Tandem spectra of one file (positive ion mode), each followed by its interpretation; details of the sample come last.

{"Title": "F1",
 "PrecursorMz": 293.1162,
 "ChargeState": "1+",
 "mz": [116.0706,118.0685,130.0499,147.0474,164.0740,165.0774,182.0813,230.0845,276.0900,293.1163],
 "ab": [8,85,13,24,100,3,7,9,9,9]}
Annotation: Likely formula C11H20N2O5S ([M+H]+, ion C11H21N2O5S+). Likely class: Carboxylic acids and derivatives. RT = 60 s.
Chance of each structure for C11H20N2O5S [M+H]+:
  CSCCCC(NC(=O)CCC(N)C(=O)O)C(=O)O (in silico) (21%)
  not listed (79%)
Peak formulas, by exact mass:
  293.1163 = C11H21N2O5S+ (precursor)
  276.0900 = C11H18NO5S+ (loss of NH3)
  230.0845 = C10H16NO3S+ (loss of CH5NO2)
  182.0813 = C9H12NO3+
  164.0740 = C6H14NO2S+
  147.0474 = C6H11O2S+
  130.0499 = C5H8NO3+
  118.0685 = C5H12NS+
  116.0706 = C5H10NO2+

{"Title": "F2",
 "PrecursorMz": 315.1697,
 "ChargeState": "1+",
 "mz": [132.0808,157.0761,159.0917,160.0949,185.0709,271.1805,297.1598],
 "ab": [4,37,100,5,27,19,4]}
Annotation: Likely formula C18H22N2O3 ([M+H]+, ion C18H23N2O3+). RT = 315 s.
Peak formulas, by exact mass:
  297.1598 = C18H21N2O2+ (loss of H2O)
  271.1805 = C17H23N2O+ (loss of CO2)
  185.0709 = C11H9N2O+
  159.0917 = C10H11N2+
  157.0761 = C10H9N2+
  132.0808 = C9H10N+

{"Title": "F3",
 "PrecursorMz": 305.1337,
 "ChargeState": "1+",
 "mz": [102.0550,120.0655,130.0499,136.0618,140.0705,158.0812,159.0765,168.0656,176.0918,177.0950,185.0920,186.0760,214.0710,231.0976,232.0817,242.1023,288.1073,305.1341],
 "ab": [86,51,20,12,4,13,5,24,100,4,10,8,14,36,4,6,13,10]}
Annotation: Likely formula C12H20N2O7 ([M+H]+, ion C12H21N2O7+). Likely class: Carboxylic acids and derivatives. RT = 37 s.
Chance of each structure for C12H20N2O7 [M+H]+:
  CCC(=O)OC(C)C(NC(=O)CCC(N)C(=O)O)C(=O)O (in silico) (13%)
  not listed (87%)
Peak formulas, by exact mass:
  305.1341 = C12H21N2O7+ (precursor)
  288.1073 = C12H18NO7+ (loss of NH3)
  242.1023 = C11H16NO5+ (loss of CH5NO2)
  231.0976 = C9H15N2O5+ (loss of C3H6O2)
  214.0710 = C9H12NO5+ (loss of C3H9NO2)
  186.0760 = C8H12NO4+
  185.0920 = C8H13N2O3+
  176.0918 = C7H14NO4+
  168.0656 = C8H10NO3+
  159.0765 = C6H11N2O3+
  158.0812 = C7H12NO3+
  130.0499 = C5H8NO3+
  120.0655 = C4H10NO3+
  102.0550 = C4H8NO2+

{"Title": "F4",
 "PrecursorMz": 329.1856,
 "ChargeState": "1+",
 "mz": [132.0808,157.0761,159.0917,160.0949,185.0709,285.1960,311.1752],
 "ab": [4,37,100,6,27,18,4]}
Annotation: Likely formula C19H24N2O3 ([M+H]+, ion C19H25N2O3+). RT = 345 s.
Peak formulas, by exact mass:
  285.1960 = C18H25N2O+ (loss of CO2)
  185.0709 = C11H9N2O+
  159.0917 = C10H11N2+
  157.0761 = C10H9N2+
  132.0808 = C9H10N+

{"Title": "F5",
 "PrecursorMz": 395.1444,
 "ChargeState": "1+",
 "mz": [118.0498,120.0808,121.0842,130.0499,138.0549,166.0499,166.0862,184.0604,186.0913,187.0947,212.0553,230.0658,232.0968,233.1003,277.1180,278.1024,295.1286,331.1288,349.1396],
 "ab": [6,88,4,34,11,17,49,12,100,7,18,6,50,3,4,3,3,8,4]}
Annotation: Likely formula C18H22N2O8 ([M+H]+, ion C18H23N2O8+). Likely class: Carboxylic acids and derivatives. RT = 157 s.
Chance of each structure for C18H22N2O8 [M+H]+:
  O=C(O)CCC(=O)NC(CCC(=O)NC(Cc1ccccc1)C(=O)O)C(=O)O (in silico) (16%)
  not listed (84%)
Peak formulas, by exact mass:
  349.1396 = C17H21N2O6+ (loss of CH2O2)
  331.1288 = C17H19N2O5+ (loss of CH2O2 + H2O)
  232.0968 = C13H14NO3+
  230.0658 = C9H12NO6+
  212.0553 = C9H10NO5+
  186.0913 = C12H12NO+
  184.0604 = C8H10NO4+
  166.0862 = C9H12NO2+
  166.0499 = C8H8NO3+
  138.0549 = C7H8NO2+
  130.0499 = C5H8NO3+
  120.0808 = C8H10N+
  118.0498 = C4H8NO3+

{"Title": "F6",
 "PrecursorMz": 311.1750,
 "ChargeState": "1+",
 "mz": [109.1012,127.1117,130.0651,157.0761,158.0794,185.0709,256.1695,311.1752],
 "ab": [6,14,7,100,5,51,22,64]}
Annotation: Best formula C19H22N2O2 as [M+H]+; not identified further. RT = 471 s.
Peak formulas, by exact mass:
  311.1752 = C19H23N2O2+ (precursor)
  256.1695 = C17H22NO+ (loss of C2HNO)
  185.0709 = C11H9N2O+
  157.0761 = C10H9N2+
  130.0651 = C9H8N+
  127.1117 = C8H15O+
  109.1012 = C8H13+

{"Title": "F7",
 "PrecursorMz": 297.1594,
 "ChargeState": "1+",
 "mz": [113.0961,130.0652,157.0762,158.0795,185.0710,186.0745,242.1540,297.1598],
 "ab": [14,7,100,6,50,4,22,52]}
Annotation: Ion formula C18H21N2O2+; adduct and structure open. RT = 458 s.
Peak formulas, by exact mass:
  297.1598 = C18H21N2O2+ (precursor)
  242.1540 = C16H20NO+ (loss of C2HNO)
  185.0710 = C11H9N2O+
  157.0762 = C10H9N2+
  130.0652 = C9H8N+
  113.0961 = C7H13O+

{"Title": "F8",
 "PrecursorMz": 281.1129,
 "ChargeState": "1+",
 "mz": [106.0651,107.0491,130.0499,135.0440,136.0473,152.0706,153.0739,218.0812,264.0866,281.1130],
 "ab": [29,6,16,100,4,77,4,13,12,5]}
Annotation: Likely formula C13H16N2O5 ([M+H]+, ion C13H17N2O5+). Likely class: Carboxylic acids and derivatives. RT = 47 s.
Chance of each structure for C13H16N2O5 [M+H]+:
  NC(CCC(=O)NC(C(=O)O)c1ccccc1)C(=O)O (in silico) (20%)
  not listed (80%)
Peak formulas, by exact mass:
  281.1130 = C13H17N2O5+ (precursor)
  264.0866 = C13H14NO5+ (loss of NH3)
  218.0812 = C12H12NO3+ (loss of CH5NO2)
  152.0706 = C8H10NO2+
  135.0440 = C8H7O2+
  130.0499 = C5H8NO3+
  107.0491 = C7H7O+
  106.0651 = C7H8N+

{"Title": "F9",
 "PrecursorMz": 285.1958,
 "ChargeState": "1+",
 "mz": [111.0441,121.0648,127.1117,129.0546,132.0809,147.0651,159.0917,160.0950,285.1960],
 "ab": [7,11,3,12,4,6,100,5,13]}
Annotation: Ion formula C18H25N2O+; adduct and structure open. RT = 351 s.
Peak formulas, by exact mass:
  285.1960 = C18H25N2O+ (precursor)
  159.0917 = C10H11N2+
  132.0809 = C9H10N+
  121.0648 = C8H9O+

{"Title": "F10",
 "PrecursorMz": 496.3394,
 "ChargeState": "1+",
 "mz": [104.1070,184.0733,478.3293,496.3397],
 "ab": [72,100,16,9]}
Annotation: Lipid: LPC 16:0 (C24H50NO7P, [M+H]+). RT = 435 s.
Peak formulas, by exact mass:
  496.3397 = C24H51NO7P+ (precursor)
  478.3293 = C24H49NO6P+ (loss of H2O)
  184.0733 = C5H15NO4P+
  104.1070 = C5H14NO+

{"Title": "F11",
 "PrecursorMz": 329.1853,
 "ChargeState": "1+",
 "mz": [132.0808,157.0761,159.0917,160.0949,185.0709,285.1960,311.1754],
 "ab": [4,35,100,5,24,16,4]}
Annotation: Likely formula C19H24N2O3 ([M+H]+, ion C19H25N2O3+). RT = 391 s.
Peak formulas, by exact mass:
  285.1960 = C18H25N2O+ (loss of CO2)
  185.0709 = C11H9N2O+
  159.0917 = C10H11N2+
  157.0761 = C10H9N2+
  132.0808 = C9H10N+

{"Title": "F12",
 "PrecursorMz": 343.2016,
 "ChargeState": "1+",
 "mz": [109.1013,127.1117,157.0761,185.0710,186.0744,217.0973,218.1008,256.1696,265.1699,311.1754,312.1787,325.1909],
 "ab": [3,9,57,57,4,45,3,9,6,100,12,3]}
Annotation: Likely formula C20H26N2O3 ([M+H]+, ion C20H27N2O3+). RT = 404 s.
Peak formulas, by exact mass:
  311.1754 = C19H23N2O2+ (loss of CH4O)
  265.1699 = C18H21N2+ (loss of C2H6O3)
  256.1696 = C17H22NO+ (loss of C3H5NO2)
  217.0973 = C12H13N2O2+
  185.0710 = C11H9N2O+
  157.0761 = C10H9N2+
  127.1117 = C8H15O+

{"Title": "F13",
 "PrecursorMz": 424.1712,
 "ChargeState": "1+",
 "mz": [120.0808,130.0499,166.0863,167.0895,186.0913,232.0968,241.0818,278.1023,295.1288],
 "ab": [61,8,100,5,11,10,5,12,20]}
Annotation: Likely formula C19H25N3O8 ([M+H]+, ion C19H26N3O8+). Likely class: Carboxylic acids and derivatives. RT = 116 s.
Chance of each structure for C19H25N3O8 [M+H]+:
  NC(CCC(=O)NC(CCC(=O)NC(Cc1ccccc1)C(=O)O)C(=O)O)C(=O)O (in silico) (16%)
  NC(CCC(=O)NC(CCC(=O)O)C(=O)NC(Cc1ccccc1)C(=O)O)C(=O)O (in silico) (3%)
  not listed (81%)
Peak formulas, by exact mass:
  295.1288 = C14H19N2O5+
  278.1023 = C14H16NO5+
  241.0818 = C10H13N2O5+
  232.0968 = C13H14NO3+
  186.0913 = C12H12NO+
  166.0863 = C9H12NO2+
  130.0499 = C5H8NO3+
  120.0808 = C8H10N+

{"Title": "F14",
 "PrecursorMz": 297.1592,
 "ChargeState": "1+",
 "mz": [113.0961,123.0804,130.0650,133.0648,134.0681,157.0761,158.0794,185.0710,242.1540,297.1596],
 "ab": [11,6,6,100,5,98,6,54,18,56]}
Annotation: Ion formula C18H21N2O2+; adduct and structure open. RT = 371 s.
Peak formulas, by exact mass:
  297.1596 = C18H21N2O2+ (precursor)
  242.1540 = C16H20NO+ (loss of C2HNO)
  185.0710 = C11H9N2O+
  157.0761 = C10H9N2+
  133.0648 = C9H9O+
  130.0650 = C9H8N+
  123.0804 = C8H11O+
  113.0961 = C7H13O+

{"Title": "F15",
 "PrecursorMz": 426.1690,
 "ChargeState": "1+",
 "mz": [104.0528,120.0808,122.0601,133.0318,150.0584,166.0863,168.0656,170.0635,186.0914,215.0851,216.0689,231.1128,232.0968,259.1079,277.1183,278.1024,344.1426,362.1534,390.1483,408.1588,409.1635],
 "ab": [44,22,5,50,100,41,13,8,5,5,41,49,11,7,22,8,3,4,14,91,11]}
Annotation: Likely formula C19H27N3O6S ([M+H]+, ion C19H28N3O6S+). Likely class: Carboxylic acids and derivatives. RT = 165 s.
Chance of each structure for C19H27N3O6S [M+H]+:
  CSCCC(NC(=O)CCC(N)C(=O)NC(Cc1ccccc1)C(=O)O)C(=O)O (in silico) (21%)
  not listed (79%)
Peak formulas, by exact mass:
  408.1588 = C19H26N3O5S+ (loss of H2O)
  390.1483 = C19H24N3O4S+ (loss of 2 H2O)
  362.1534 = C18H24N3O3S+ (loss of CH2O2 + H2O)
  278.1024 = C14H16NO5+
  277.1183 = C14H17N2O4+
  259.1079 = C14H15N2O3+
  232.0968 = C13H14NO3+
  231.1128 = C13H15N2O2+
  216.0689 = C9H14NO3S+
  186.0914 = C12H12NO+
  170.0635 = C8H12NOS+
  168.0656 = C8H10NO3+
  166.0863 = C9H12NO2+
  150.0584 = C5H12NO2S+
  133.0318 = C5H9O2S+
  122.0601 = C7H8NO+
  120.0808 = C8H10N+
  104.0528 = C4H10NS+

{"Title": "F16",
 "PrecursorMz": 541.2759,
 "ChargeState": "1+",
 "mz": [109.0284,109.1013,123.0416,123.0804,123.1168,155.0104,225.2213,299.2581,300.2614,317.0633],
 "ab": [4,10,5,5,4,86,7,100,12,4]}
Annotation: Ion formula C24H46O11P+; adduct and structure open. Another ion of the same compound would help confirm this. RT = 419 s.
Peak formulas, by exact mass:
  299.2581 = C18H35O3+
  225.2213 = C15H29O+
  155.0104 = C3H8O5P+
  123.1168 = C9H15+
  123.0804 = C8H11O+
  109.1013 = C8H13+

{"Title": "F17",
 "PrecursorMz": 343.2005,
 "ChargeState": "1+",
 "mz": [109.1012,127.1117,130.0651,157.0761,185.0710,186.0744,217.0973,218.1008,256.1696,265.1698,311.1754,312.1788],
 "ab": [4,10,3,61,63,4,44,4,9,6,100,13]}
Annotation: Likely formula C20H26N2O3 ([M+H]+, ion C20H27N2O3+). RT = 426 s.
Peak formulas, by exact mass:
  311.1754 = C19H23N2O2+ (loss of CH4O)
  265.1698 = C18H21N2+ (loss of C2H6O3)
  256.1696 = C17H22NO+ (loss of C3H5NO2)
  217.0973 = C12H13N2O2+
  185.0710 = C11H9N2O+
  157.0761 = C10H9N2+
  127.1117 = C8H15O+

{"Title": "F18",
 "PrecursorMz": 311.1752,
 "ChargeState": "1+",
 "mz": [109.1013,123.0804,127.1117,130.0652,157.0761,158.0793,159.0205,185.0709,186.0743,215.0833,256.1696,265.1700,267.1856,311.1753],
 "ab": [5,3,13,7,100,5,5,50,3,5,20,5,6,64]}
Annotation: Ion formula probably C19H23N2O2+. Another ion of the same compound would help confirm this. RT = 346 s.
Peak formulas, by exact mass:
  311.1753 = C19H23N2O2+ (precursor)
  267.1856 = C18H23N2+ (loss of CO2)
  265.1700 = C18H21N2+ (loss of CH2O2)
  256.1696 = C17H22NO+ (loss of C2HNO)
  185.0709 = C11H9N2O+
  157.0761 = C10H9N2+
  130.0652 = C9H8N+
  127.1117 = C8H15O+
  109.1013 = C8H13+

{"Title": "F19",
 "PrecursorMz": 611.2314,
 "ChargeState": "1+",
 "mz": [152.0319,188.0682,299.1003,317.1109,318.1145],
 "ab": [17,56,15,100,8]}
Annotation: Ion formula C28H36N4NaO10+; adduct and structure open. Likely class: Carboxylic acids and derivatives. RT = 93 s.
Peak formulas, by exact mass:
  299.1003 = C14H16N2NaO4+
  188.0682 = C9H11NNaO2+
  152.0319 = C5H7NNaO3+

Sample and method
Organism or sample type: Streptomyces sp.
Mass spectrometer: Q Exactive
Study design: Culture extracts of about 100 Streptomyces strains grown on ISP-2 agar medium were profiled by untargeted LC-MS/MS to expand public MS/MS data on actinomycete natural products. The design is a survey of many strains, with no treatment comparison.
Extract: methanol
Material: culture extract
Time: 14 days
Medium: ISP-2 agar
Method: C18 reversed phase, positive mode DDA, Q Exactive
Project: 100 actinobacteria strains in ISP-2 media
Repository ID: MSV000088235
